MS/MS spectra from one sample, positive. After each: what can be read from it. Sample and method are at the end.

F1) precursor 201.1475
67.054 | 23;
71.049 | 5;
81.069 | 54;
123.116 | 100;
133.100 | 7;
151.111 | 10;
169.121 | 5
C11H21O3+; most likely C11H20O3 as [M+H]+. No structure assigned. (p = 0.95). Retention time: 8.0 min.
Assigned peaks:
- 67.054 = C5H7+
- 71.049 = C4H7O+
- 81.069 = C6H9+
- 123.116 = C9H15+ (C2H6O3 lost)
- 133.100 = C10H13+ (CH8O3 lost)
- 151.111 = C10H15O+ (CH6O2 lost)
- 169.121 = C10H17O2+ (CH4O lost)

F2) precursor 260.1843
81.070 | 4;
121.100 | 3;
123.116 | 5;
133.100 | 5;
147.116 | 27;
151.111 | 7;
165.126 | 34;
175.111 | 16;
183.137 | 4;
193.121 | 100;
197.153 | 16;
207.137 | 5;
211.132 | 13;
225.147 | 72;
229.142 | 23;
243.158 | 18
Composition C13H26NO4+; not identified further. (p = 1.00). Retention time: 8.0 min.
Assigned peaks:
- 123.116 = C9H15+
- 133.100 = C10H13+
- 147.116 = C11H15+
- 151.111 = C10H15O+
- 165.126 = C11H17O+ (C2H9NO3 lost)
- 175.111 = C12H15O+ (CH11NO3 lost)
- 193.121 = C12H17O2+ (CH9NO2 lost)
- 197.153 = C12H21O2+ (CH5NO2 lost)
- 207.137 = C13H19O2+ (2 H2O + NH3 lost)
- 211.132 = C12H19O3+ (CH7NO lost)
- 225.147 = C13H21O3+ (H2O + NH3 lost)
- 229.142 = C12H21O4+ (CH5N lost)
- 243.158 = C13H23O4+ (NH3 lost)

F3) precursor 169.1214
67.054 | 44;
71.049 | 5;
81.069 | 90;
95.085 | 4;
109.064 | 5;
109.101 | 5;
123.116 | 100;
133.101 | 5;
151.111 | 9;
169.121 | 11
Composition C10H17O2+; not identified further. (p = 1.00). Retention time: 8.0 min.
Assigned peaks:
- 67.054 = C5H7+
- 71.049 = C4H7O+ (C6H10O lost)
- 81.069 = C6H9+ (C4H8O2 lost)
- 95.085 = C7H11+ (C3H6O2 lost)
- 109.064 = C7H9O+ (C3H8O lost)
- 109.101 = C8H13+ (C2H4O2 lost)
- 123.116 = C9H15+ (CH2O2 lost)
- 133.101 = C10H13+ (2 H2O lost)
- 151.111 = C10H15O+ (H2O lost)
- 169.121 = precursor

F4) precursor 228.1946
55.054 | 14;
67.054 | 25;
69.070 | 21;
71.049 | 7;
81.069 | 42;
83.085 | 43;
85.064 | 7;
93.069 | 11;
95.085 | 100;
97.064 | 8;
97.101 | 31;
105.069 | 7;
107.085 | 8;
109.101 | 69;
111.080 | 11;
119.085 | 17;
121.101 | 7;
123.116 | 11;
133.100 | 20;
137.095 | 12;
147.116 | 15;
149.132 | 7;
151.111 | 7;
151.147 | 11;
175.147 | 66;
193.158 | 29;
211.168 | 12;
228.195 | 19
Composition C13H26NO2+; not identified further. Likely class: Fatty Acyls. (p = 1.00). Retention time: 8.0 min.
Assigned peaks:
- 55.054 = C4H7+
- 67.054 = C5H7+
- 69.070 = C5H9+
- 71.049 = C4H7O+
- 81.069 = C6H9+
- 83.085 = C6H11+
- 85.064 = C5H9O+
- 93.069 = C7H9+
- 95.085 = C7H11+
- 97.064 = C6H9O+
- 97.101 = C7H13+
- 105.069 = C8H9+
- 107.085 = C8H11+
- 109.101 = C8H13+
- 111.080 = C7H11O+
- 119.085 = C9H11+
- 121.101 = C9H13+
- 123.116 = C9H15+
- 133.100 = C10H13+ (C3H13NO2 lost)
- 147.116 = C11H15+ (C2H11NO2 lost)
- 149.132 = C11H17+ (C2H9NO2 lost)
- 151.111 = C10H15O+ (C3H11NO lost)
- 151.147 = C11H19+ (C2H7NO2 lost)
- 175.147 = C13H19+ (2 H2O + NH3 lost)
- 193.158 = C13H21O+ (H2O + NH3 lost)
- 211.168 = C13H23O2+ (NH3 lost)
- 228.195 = precursor

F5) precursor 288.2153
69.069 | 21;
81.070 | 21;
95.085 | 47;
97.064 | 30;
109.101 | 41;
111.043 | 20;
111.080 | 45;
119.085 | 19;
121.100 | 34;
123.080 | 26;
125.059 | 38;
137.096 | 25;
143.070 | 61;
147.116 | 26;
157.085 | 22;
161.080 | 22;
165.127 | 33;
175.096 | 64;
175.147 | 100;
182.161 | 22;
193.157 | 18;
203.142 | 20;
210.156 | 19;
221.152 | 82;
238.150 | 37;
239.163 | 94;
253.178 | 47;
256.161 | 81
C15H30NO4+; most likely C15H26O4 as [M+NH4]+. No structure assigned. (p = 0.97). Retention time: 8.0 min.
Assigned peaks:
- 69.069 = C5H9+
- 81.070 = C6H9+
- 95.085 = C7H11+
- 97.064 = C6H9O+
- 109.101 = C8H13+
- 111.043 = C6H7O2+
- 111.080 = C7H11O+
- 119.085 = C9H11+
- 121.100 = C9H13+
- 123.080 = C8H11O+
- 125.059 = C7H9O2+
- 137.096 = C9H13O+
- 143.070 = C7H11O3+
- 147.116 = C11H15+
- 157.085 = C8H13O3+
- 161.080 = C7H13O4+
- 175.096 = C8H15O4+
- 175.147 = C13H19+
- 193.157 = C13H21O+ (C2H9NO3 lost)
- 203.142 = C14H19O+ (CH11NO3 lost)
- 221.152 = C14H21O2+ (CH9NO2 lost)
- 239.163 = C14H23O3+ (CH7NO lost)
- 253.178 = C15H25O3+ (H2O + NH3 lost)

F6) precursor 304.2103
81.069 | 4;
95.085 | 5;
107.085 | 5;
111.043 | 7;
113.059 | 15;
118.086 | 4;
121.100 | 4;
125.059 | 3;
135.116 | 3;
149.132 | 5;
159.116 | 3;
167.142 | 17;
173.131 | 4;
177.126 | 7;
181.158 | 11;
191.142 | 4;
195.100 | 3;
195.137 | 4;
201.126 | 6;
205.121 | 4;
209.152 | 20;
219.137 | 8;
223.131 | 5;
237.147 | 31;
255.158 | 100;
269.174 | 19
C15H30NO5+; most likely C15H26O5 as [M+NH4]+. No structure assigned. (p = 0.98). Retention time: 8.0 min.
Assigned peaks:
- 81.069 = C6H9+
- 95.085 = C7H11+
- 107.085 = C8H11+
- 111.043 = C6H7O2+
- 113.059 = C6H9O2+
- 149.132 = C11H17+
- 167.142 = C11H19O+
- 173.131 = C13H17+
- 177.126 = C12H17O+
- 181.158 = C12H21O+
- 191.142 = C13H19O+
- 201.126 = C14H17O+
- 205.121 = C13H17O2+ (C2H13NO3 lost)
- 209.152 = C13H21O2+ (C2H9NO3 lost)
- 219.137 = C14H19O2+ (CH11NO3 lost)
- 223.131 = C13H19O3+ (C2H11NO2 lost)
- 237.147 = C14H21O3+ (CH9NO2 lost)
- 255.158 = C14H23O4+ (CH7NO lost)
- 269.174 = C15H25O4+ (H2O + NH3 lost)

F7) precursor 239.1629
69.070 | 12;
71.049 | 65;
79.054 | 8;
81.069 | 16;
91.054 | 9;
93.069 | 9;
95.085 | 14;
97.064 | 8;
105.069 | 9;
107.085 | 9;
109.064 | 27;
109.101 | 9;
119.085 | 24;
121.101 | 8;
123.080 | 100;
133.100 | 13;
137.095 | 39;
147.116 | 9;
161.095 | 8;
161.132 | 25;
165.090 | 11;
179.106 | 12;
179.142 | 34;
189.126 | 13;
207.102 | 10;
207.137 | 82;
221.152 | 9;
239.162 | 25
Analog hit: Methyl jasmonate | CCC=CCC1C(=O)CCC1CC(=O)OC | [M+H]+ | delta +14.0157 | +CH2. So [M+H]+ of C14H22O3. The formula is firmer than the structure. Co-elutes with F5, which gives this ion as a fragment: possibly formed in the source. Retention time: 8.0 min.
Assigned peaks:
- 69.070 = C5H9+
- 71.049 = C4H7O+
- 79.054 = C6H7+
- 81.069 = C6H9+
- 91.054 = C7H7+
- 93.069 = C7H9+
- 95.085 = C7H11+
- 97.064 = C6H9O+
- 105.069 = C8H9+
- 107.085 = C8H11+
- 109.064 = C7H9O+
- 109.101 = C8H13+
- 119.085 = C9H11+
- 121.101 = C9H13+
- 123.080 = C8H11O+
- 133.100 = C10H13+
- 137.095 = C9H13O+
- 147.116 = C11H15+ (C3H8O3 lost)
- 161.132 = C12H17+ (C2H6O3 lost)
- 165.090 = C10H13O2+ (C4H10O lost)
- 179.106 = C11H15O2+ (C3H8O lost)
- 179.142 = C12H19O+ (C2H4O2 lost)
- 189.126 = C13H17O+ (CH6O2 lost)
- 207.137 = C13H19O2+ (CH4O lost)
- 221.152 = C14H21O2+ (H2O lost)
- 239.162 = precursor

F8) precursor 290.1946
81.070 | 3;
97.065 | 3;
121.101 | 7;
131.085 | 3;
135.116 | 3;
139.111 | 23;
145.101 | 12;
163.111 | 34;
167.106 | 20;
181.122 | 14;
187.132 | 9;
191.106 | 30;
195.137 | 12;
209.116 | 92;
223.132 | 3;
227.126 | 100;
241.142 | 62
C14H28NO5+; most likely C14H24O5 as [M+NH4]+. No structure assigned. (p = 0.99). Retention time: 8.0 min.
Assigned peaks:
- 121.101 = C9H13+
- 139.111 = C9H15O+
- 145.101 = C11H13+
- 163.111 = C11H15O+
- 181.122 = C11H17O2+
- 187.132 = C10H19O3+
- 191.106 = C12H15O2+ (C2H13NO3 lost)
- 195.137 = C12H19O2+ (C2H9NO3 lost)
- 209.116 = C12H17O3+ (C2H11NO2 lost)
- 227.126 = C12H19O4+ (C2H9NO lost)
- 241.142 = C13H21O4+ (CH7NO lost)

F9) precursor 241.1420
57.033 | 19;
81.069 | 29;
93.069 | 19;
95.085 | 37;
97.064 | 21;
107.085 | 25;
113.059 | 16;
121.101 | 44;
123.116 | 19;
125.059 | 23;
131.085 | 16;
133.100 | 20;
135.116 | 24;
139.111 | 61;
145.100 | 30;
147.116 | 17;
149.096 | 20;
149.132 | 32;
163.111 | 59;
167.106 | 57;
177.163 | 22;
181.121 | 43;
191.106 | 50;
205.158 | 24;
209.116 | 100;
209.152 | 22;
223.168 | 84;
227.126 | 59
Composition C13H21O4+; not identified further. (p = 0.94). Retention time: 8.0 min.
Assigned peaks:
- 57.033 = C3H5O+
- 81.069 = C6H9+
- 93.069 = C7H9+
- 95.085 = C7H11+
- 97.064 = C6H9O+
- 107.085 = C8H11+
- 113.059 = C6H9O2+
- 121.101 = C9H13+
- 123.116 = C9H15+
- 125.059 = C7H9O2+
- 131.085 = C10H11+
- 133.100 = C10H13+
- 135.116 = C10H15+
- 139.111 = C9H15O+
- 145.100 = C11H13+ (C2H8O4 lost)
- 147.116 = C11H15+ (C2H6O4 lost)
- 149.096 = C10H13O+ (C3H8O3 lost)
- 149.132 = C11H17+ (C2H4O4 lost)
- 163.111 = C11H15O+ (C2H6O3 lost)
- 167.106 = C10H15O2+ (C3H6O2 lost)
- 181.121 = C11H17O2+ (C2H4O2 lost)
- 191.106 = C12H15O2+ (CH6O2 lost)
- 209.116 = C12H17O3+ (CH4O lost)
- 227.126 = C12H19O4+ (CH2 lost)

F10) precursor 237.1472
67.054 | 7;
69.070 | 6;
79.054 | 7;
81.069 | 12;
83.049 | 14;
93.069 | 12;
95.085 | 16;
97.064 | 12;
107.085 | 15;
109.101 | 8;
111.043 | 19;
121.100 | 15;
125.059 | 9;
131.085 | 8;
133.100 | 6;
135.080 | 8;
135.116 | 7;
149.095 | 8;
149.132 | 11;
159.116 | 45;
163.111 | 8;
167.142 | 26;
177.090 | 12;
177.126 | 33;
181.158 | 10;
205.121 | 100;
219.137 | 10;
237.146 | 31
Composition C14H21O3+; not identified further. (p = 1.00). Retention time: 8.0 min.
Assigned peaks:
- 67.054 = C5H7+
- 69.070 = C5H9+
- 79.054 = C6H7+
- 81.069 = C6H9+
- 83.049 = C5H7O+
- 93.069 = C7H9+
- 95.085 = C7H11+
- 97.064 = C6H9O+
- 107.085 = C8H11+
- 109.101 = C8H13+
- 111.043 = C6H7O2+
- 121.100 = C9H13+
- 125.059 = C7H9O2+
- 131.085 = C10H11+
- 133.100 = C10H13+
- 135.080 = C9H11O+
- 135.116 = C10H15+
- 149.095 = C10H13O+ (C4H8O2 lost)
- 149.132 = C11H17+ (C3H4O3 lost)
- 159.116 = C12H15+ (C2H6O3 lost)
- 163.111 = C11H15O+ (C3H6O2 lost)
- 167.142 = C11H19O+ (C3H2O2 lost)
- 177.090 = C11H13O2+ (C3H8O lost)
- 177.126 = C12H17O+ (C2H4O2 lost)
- 181.158 = C12H21O+ (C2O2 lost)
- 205.121 = C13H17O2+ (CH4O lost)
- 219.137 = C14H19O2+ (H2O lost)
- 237.146 = precursor

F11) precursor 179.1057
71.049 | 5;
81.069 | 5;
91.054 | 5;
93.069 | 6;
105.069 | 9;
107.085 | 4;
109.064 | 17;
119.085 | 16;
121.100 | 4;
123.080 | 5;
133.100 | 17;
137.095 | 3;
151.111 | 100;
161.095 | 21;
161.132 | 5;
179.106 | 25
Composition C11H15O2+; not identified further. (p = 1.00). Retention time: 8.0 min.
Assigned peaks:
- 71.049 = C4H7O+
- 81.069 = C6H9+ (C5H6O2 lost)
- 91.054 = C7H7+ (C4H8O2 lost)
- 93.069 = C7H9+ (C4H6O2 lost)
- 105.069 = C8H9+ (C3H6O2 lost)
- 107.085 = C8H11+ (C3H4O2 lost)
- 109.064 = C7H9O+ (C4H6O lost)
- 119.085 = C9H11+ (C2H4O2 lost)
- 121.100 = C9H13+ (C2H2O2 lost)
- 123.080 = C8H11O+ (C3H4O lost)
- 133.100 = C10H13+ (CH2O2 lost)
- 151.111 = C10H15O+ (CO lost)
- 161.095 = C11H13O+ (H2O lost)
- 179.106 = precursor

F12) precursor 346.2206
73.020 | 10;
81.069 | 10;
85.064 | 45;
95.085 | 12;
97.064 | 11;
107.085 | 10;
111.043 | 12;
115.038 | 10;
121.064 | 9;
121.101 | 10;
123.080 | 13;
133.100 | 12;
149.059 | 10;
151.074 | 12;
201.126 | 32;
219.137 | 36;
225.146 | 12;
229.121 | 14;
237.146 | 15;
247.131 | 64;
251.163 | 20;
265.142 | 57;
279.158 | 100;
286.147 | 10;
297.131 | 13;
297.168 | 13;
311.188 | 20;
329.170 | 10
C17H32NO6+; most likely C17H28O6 as [M+NH4]+. No structure assigned. (p = 0.95). Retention time: 8.0 min.
Assigned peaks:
- 81.069 = C6H9+
- 85.064 = C5H9O+
- 95.085 = C7H11+
- 97.064 = C6H9O+
- 107.085 = C8H11+
- 111.043 = C6H7O2+
- 115.038 = C5H7O3+
- 121.064 = C8H9O+
- 121.101 = C9H13+
- 123.080 = C8H11O+
- 133.100 = C10H13+
- 149.059 = C9H9O2+
- 151.074 = C9H11O2+
- 201.126 = C14H17O+
- 219.137 = C14H19O2+
- 229.121 = C15H17O2+
- 247.131 = C15H19O3+ (C2H13NO3 lost)
- 251.163 = C15H23O3+ (C2H9NO3 lost)
- 265.142 = C15H21O4+ (C2H11NO2 lost)
- 279.158 = C16H23O4+ (CH9NO2 lost)
- 297.168 = C16H25O5+ (CH7NO lost)

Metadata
Source given for the study: environmental samples
Preparation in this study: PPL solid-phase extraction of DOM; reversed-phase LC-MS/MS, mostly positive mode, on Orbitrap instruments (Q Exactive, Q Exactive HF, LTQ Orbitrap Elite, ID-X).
Method: laboratory 30
Material: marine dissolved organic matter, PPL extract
Extract: PPL solid-phase extraction
Dataset: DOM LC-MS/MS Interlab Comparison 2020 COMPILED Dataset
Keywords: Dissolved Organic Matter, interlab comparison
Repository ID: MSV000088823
